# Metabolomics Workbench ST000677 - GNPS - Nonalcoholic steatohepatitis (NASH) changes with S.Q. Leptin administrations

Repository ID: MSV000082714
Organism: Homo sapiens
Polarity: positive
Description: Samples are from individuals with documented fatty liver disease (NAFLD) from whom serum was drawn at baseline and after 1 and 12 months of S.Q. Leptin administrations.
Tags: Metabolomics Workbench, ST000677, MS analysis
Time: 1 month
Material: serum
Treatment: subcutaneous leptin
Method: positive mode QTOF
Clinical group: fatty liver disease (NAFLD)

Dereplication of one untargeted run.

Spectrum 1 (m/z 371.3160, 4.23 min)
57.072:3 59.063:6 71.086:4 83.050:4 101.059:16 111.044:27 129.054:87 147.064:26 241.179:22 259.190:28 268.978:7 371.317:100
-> Di(2-ethylhexyl) adipate, C22H42O4, [M+H]+, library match (level 2). SMILES CCCCC(CC)COC(=O)CCCCC(=O)OCC(CC)CCCC.
Fragment ions: 71.086 = C5H11+; 83.050 = C5H7O+; 101.059 = C5H9O2+; 111.044 = C6H7O2+; 129.054 = C6H9O3+; 241.179 = C14H25O3+ (piece *C(=O)CCCCC(=O)OCC(CC)CCCC); 259.190 = C14H27O4+ (piece *OC(=O)CCCCC(=O)OCC(CC)CCCC); 371.317 = C22H43O4+ (precursor)

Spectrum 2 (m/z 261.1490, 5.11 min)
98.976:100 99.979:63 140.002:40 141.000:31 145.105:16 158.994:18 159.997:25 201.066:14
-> No confident match or formula.

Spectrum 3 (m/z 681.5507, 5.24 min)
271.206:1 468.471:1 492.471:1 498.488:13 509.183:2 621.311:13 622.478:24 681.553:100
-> Not annotated.

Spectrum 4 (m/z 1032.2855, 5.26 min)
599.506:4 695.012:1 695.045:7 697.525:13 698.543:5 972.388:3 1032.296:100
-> Unknown.

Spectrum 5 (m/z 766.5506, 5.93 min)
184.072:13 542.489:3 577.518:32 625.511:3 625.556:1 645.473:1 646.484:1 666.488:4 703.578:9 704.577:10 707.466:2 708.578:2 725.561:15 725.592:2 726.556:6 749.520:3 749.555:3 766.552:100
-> Unknown.

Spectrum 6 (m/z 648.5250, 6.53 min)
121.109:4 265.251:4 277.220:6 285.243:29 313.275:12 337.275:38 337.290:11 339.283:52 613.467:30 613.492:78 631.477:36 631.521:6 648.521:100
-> Not annotated.

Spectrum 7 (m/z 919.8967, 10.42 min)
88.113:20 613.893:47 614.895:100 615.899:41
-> Not annotated.

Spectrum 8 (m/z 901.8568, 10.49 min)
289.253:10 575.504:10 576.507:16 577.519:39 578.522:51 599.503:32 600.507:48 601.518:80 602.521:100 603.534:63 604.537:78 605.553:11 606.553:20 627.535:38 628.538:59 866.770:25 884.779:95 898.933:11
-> No confident match or formula.
